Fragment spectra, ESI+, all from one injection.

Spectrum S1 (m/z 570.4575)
89.0602, int 100 = C4H9O2+
133.0862, int 56 = C6H13O3+
177.1117, int 12 = C8H17O4+
87.0439, int 4
106.9336, int 3
152.9736, int 3
97.9576, int 3
Annotation: Likely formula C29H60O9 ([M+NH4]+, ion C29H64NO9+). Likely class: Organooxygen compounds. tR 665 s.
Candidates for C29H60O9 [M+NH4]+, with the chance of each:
  CCCCCCCCCCCC(C)OCCOCCOCCOCCOCCOCCOCCOCCO, p=0.26
  CCCCCCCCCCCCCOCCOCCOCCOCCOCCOCCOCCOCCO, p=0.14
  CCCCCCCCCCC(CC)OCCOCCOCCOCCOCCOCCOCCOCCO (in silico), p=0.04
  CCCCCCC(CCCCCC)OCCOCCOCCOCCOCCOCCOCCOCCO (in silico), p=0.03
  other, p=0.53

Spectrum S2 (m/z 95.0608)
95.0608, int 100 = precursor
68.0502, int 13 = C4H6N+ loss of HCN
54.0344, int 11 = C3H4N+ loss of C2H3N
78.0344, int 3 = C5H4N+ loss of NH3
Annotation: Ion formula C5H7N2+; adduct and structure open. tR 693 s.

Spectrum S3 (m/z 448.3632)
171.1379, int 100 = C10H19O2+
57.0704, int 9 = C4H9+
303.3351, int 5
335.0476, int 4
164.8462, int 4
346.4095, int 3
174.2134, int 3
165.9527, int 3
303.8535, int 3
74.0971, int 3
73.0290, int 3
Annotation: Ion formula C24H50NO6+; adduct and structure open. tR 682 s.

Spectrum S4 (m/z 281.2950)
71.0861, int 100 = C5H11+
142.1591, int 86 = C9H20N+
57.0706, int 84 = C4H9+
281.2951, int 39 = precursor
266.1906, int 11
169.1693, int 4
266.9998, int 3
142.1009, int 3
Annotation: Likely formula C18H36N2 ([M+H]+, ion C18H37N2+). Likely class: Organonitrogen compounds. tR 719 s.

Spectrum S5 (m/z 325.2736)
69.0705, int 100 = C5H9+
83.0861, int 73 = C6H11+
81.0704, int 68 = C6H9+
95.0859, int 66 = C7H11+
325.2739, int 59 = precursor
55.0549, int 52 = C4H7+
97.1016, int 50 = C7H13+
57.0342, int 49 = C3H5O+
67.0549, int 46 = C5H7+
121.1014, int 38 = C9H13+
57.0707, int 36 = C4H9+
135.1169, int 28 = C10H15+
93.0704, int 27 = C7H9+
109.1014, int 26 = C8H13+
Annotation: Likely formula C20H38O4 ([M+H-H2O]+, ion C20H37O3+). Likely class: Glycerolipids. tR 673 s.

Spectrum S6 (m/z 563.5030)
95.0860, int 100 = C7H11+
57.0706, int 83 = C4H9+
81.0705, int 77 = C6H9+
71.0861, int 69 = C5H11+
83.0861, int 69 = C6H11+
69.0705, int 58 = C5H9+
85.1017, int 49 = C6H13+
67.0548, int 49 = C5H7+
109.1014, int 43 = C8H13+
97.1017, int 42 = C7H13+
563.5024, int 42 = precursor
55.0549, int 31 = C4H7+
121.1014, int 30 = C9H13+
135.1167, int 21 = C10H15+
Annotation: Likely formula C36H68O5 ([M+H-H2O]+, ion C36H67O4+). Likely class: Glycerolipids. tR 682 s.

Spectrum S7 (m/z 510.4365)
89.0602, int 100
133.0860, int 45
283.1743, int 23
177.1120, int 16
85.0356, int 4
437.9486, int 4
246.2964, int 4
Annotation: Likely formula C27H56O7 ([M+NH4]+, ion C27H60NO7+). tR 667 s.
Candidates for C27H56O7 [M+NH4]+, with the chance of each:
  CCCCCCCCCCCCCCCOCCOCCOCCOCCOCCOCCO, p=0.36
  CCCCCCCCCCCCCC(C)OCCOCCOCCOCCOCCOCCO (in silico), p=0.07
  other, p=0.57

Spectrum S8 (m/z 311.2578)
69.0705, int 100 = C5H9+
83.0860, int 75 = C6H11+
311.2585, int 67 = precursor
81.0704, int 63 = C6H9+
95.0860, int 61 = C7H11+
55.0549, int 60 = C4H7+
57.0342, int 49 = C3H5O+
67.0548, int 48 = C5H7+
97.1015, int 46 = C7H13+
57.0705, int 37 = C4H9+
121.1010, int 36 = C9H13+
135.1168, int 26 = C10H15+
93.0703, int 25 = C7H9+
107.0856, int 19 = C8H11+
Annotation: Ion formula C19H35O3+; adduct and structure open. Likely class: Glycerolipids. tR 664 s.

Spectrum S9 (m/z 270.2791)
270.2790, int 100 = precursor
71.0861, int 69 = C5H11+
158.1540, int 61 = C9H20NO+
57.0706, int 57 = C4H9+
58.0657, int 1
Annotation: Likely formula C17H35NO ([M+H]+, ion C17H36NO+). tR 682 s.
Candidates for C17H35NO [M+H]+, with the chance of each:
  N,N-bis(2-ethylhexyl)formamide, CCCCC(CC)CN(C=O)CC(CC)CCCC, p=0.22
  N,N-dioctylformamide, CCCCCCCCN(C=O)CCCCCCCC, p=0.06
  N-octylnonanamide, CCCCCCCCNC(=O)CCCCCCCC, p=0.04
  other, p=0.68

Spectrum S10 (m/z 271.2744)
71.0861, int 100 = C5H11+
57.0706, int 92 = C4H9+
159.1483, int 5
Annotation: Likely formula C16H34N2O ([M+H]+, ion C16H35N2O+). Likely class: Organonitrogen compounds. tR 695 s.
Candidates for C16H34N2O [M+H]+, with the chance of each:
  N,N-dioctylnitrous amide, CCCCCCCCN(CCCCCCCC)N=O, p=0.39
  N,N-bis(2-ethylhexyl)nitrous amide, CCCCC(CC)CN(CC(CC)CCCC)N=O, p=0.11
  other, p=0.50

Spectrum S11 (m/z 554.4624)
89.0602, int 100
133.0861, int 59
177.1120, int 16
327.2010, int 13 = C14H31O8+
303.3286, int 10
443.9526, int 4
Annotation: Likely formula C29H60O8 ([M+NH4]+, ion C29H64NO8+). tR 666 s.
Candidates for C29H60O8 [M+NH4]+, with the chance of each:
  CCCCCCCCCCCCCCCOCCOCCOCCOCCOCCOCCOCCO, p=0.24
  CCCCCCCCCCCCCC(C)OCCOCCOCCOCCOCCOCCOCCO (in silico), p=0.06
  other, p=0.70

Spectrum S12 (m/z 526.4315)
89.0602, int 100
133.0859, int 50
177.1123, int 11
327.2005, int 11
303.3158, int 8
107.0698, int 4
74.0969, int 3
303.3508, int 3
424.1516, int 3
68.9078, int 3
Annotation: Likely formula C27H56O8 ([M+NH4]+, ion C27H60NO8+). Likely class: Organooxygen compounds. tR 667 s.
Candidates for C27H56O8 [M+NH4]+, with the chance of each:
  CCCCCCCCCCCCCOCCOCCOCCOCCOCCOCCOCCO, p=0.19
  CCCCCCCCCCCC(C)OCCOCCOCCOCCOCCOCCOCCO (in silico), p=0.10
  other, p=0.71

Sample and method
Species: Synechococcus elongatus
Mass spectrometer: Q Exactive HF
Preparation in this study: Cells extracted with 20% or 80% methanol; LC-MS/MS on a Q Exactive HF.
Study design: Native and non-targeted metabolomics of cell extracts from Synechococcus elongatus PCC 7942 and Escherichia coli, wild type versus a deletion of the cutA gene, extracted with 20% or 80% methanol. Media (BG11, LB) are included as controls.
This injection: extract: 20% methanol; genotype: cutA deletion; strain: PCC 7942
Title: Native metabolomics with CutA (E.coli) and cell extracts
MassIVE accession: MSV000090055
